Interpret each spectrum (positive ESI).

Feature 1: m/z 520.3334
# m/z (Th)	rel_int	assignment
89.060	100	C4H9O2+ (piece *CCOCCO)
133.086	56
520.333	33	precursor
503.307	21	C22H47O12+ loss of NH3
177.112	12
87.044	9	C4H7O2+
131.070	3	C6H11O3+
Neutral formula C22H46O12 ([M+NH4]+); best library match undecaethylene glycol, SMILES OCCOCCOCCOCCOCCOCCOCCOCCOCCOCCOCCO. Stereochemistry is not determined. Compound class: Organic oxygen compounds / Organooxygen compounds. It comes off at 3.1 min.

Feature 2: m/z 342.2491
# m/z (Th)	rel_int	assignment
89.060	100	C4H9O2+
325.223	58	C15H33O7+ loss of NH3
133.086	48
134.089	28
147.102	18	C7H15O3+
90.063	16
103.076	14	C5H11O2+
229.154	11
70.066	10
59.050	10	C3H7O+
205.144	9
87.045	8	C4H7O2+
128.999	8
104.849	7
87.013	7
64.096	5
The ion is C15H36NO7+. This ion alone may not settle the call. Confidence 0.91. It comes off at 3.2 min.

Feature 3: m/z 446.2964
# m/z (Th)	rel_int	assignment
89.060	100	C4H9O2+
133.086	67
429.270	52	C19H41O10+ loss of NH3
446.296	32	precursor
177.112	17
87.044	8	C4H7O2+
131.070	4
59.050	3
283.175	3
235.154	3
239.150	3
191.128	2
Ion C19H44NO10+, likely [M+NH4]+ of C19H40O10; structure open. Class: Organooxygen compounds. Confidence 0.99. It comes off at 3.1 min.
Candidates for C19H40O10 [M+NH4]+, with the chance of each: CC(O)COCCOCCOCCOCCOCCOCCOCCOCCO: 0.27; CC(CO)OCCOCCOCCOCCOCCOCCOCCOCCO (in silico): 0.09; nonaethylene glycol monomethyl ether, COCCOCCOCCOCCOCCOCCOCCOCCOCCO: 0.07; OCCCOCCOCCOCCOCCOCCOCCOCCOCCO (in silico): 0.04; other: 0.53

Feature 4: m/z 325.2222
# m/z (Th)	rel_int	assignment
89.060	100	C4H9O2+
59.050	95	C3H7O+
103.076	78	C5H11O2+
147.102	64	C7H15O3+
133.086	37
325.222	21	precursor
101.060	12	C5H9O2+
191.128	9	C9H19O4+
161.118	7	C8H17O3+
87.044	6	C4H7O2+
205.144	6	C10H21O4+
223.155	3
209.139	3
87.081	3
267.181	3
57.034	2
91.913	2
Ion C15H33O7+, likely [M+H]+ of C15H32O7; structure open. Class: Organooxygen compounds. Confidence 0.99. It comes off at 3.2 min.
Candidates for C15H32O7 [M+H]+, with the chance of each: OCCCOCCCOCCCOCCOCCOCCO (in silico): 0.06; CCOCCOCCOCCOCCOCCOCCOC: 0.05; COCCOCCCOCCOCCOCCOCCOC (in silico): 0.03; other: 0.86

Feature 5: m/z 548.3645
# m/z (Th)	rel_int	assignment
89.060	100	C4H9O2+
548.365	96	precursor
133.086	65
503.307	20	C22H47O12+ loss of C2H7N
177.112	16
87.044	9	C4H7O2+
131.071	3
221.138	2
Ion C24H54NO12+, likely [M+NH4]+ of C24H50O12; structure open. Confidence 0.95. It comes off at 3.1 min.
Candidates for C24H50O12 [M+NH4]+, with the chance of each: CCOCCOCCOCCOCCOCCOCCOCCOCCOCCOCCOCCO (in silico): 0.13; other: 0.87

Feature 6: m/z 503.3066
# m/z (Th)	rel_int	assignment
89.060	100	C4H9O2+ (piece *CCOCCO)
133.086	57
503.306	41	precursor
177.112	15
87.044	9	C4H7O2+
221.139	3	C10H21O5+ (piece *CCOCCOCCOCCOCCO)
131.070	3	C6H11O3+
283.175	3	C12H27O7+ (piece *OCCOCCOCCOCCOCCOCCO)
Putatively undecaethylene glycol (C22H46O12, [M+H]+): C(COCCOCCOCCOCCOCCOCCOCCOCCOCCO)OCCO. Compound class: Organooxygen compounds. Co-elutes with scan 1, which gives this ion as a fragment: possibly formed in the source. It comes off at 3.1 min.

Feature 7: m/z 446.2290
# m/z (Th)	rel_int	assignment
446.229	100	precursor
116.071	61	C5H10NO2+
70.066	44	C4H8N+
297.159	31	C18H21N2O2+
428.218	14	C23H30N3O5+ loss of H2O
254.153	13	C17H20NO+
120.081	8	C8H10N+
89.060	7
133.086	6
114.055	3	C5H8NO2+
103.076	3	C5H11O2+
317.186	3	C18H25N2O3+
105.070	3	C8H9+
296.153	3
122.097	3	C8H12N+
299.176	3	C18H23N2O2+
281.166	3	C18H21N2O+
150.092	3	C9H12NO+
125.035	3	C5H5N2O2+
429.270	2
146.060	2
91.054	2
59.050	1
152.107	1
136.076	1
380.695	1
313.155	1
72.081	1
Ion C23H32N3O6+; neutral C23H31N3O6, RDBE 10; structure open. It comes off at 3.2 min.

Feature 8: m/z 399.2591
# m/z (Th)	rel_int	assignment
89.060	100	C4H9O2+
133.086	65
399.259	25	precursor
177.112	17
59.050	13	C3H7O+
147.102	9	C7H15O3+
87.044	8	C4H7O2+
103.075	8	C5H11O2+
191.128	7	C9H19O4+
235.154	3
341.217	3
131.070	3
239.149	3
297.191	2
195.123	2
221.139	2
101.060	2
The ion is C18H39O9+. Confidence 0.99. It comes off at 3.2 min.

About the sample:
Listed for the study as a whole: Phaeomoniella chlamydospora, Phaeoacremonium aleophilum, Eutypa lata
MS platform: Q Exactive
Run details: material: fungal culture extract
Dataset: Fungal Siderophores
Repository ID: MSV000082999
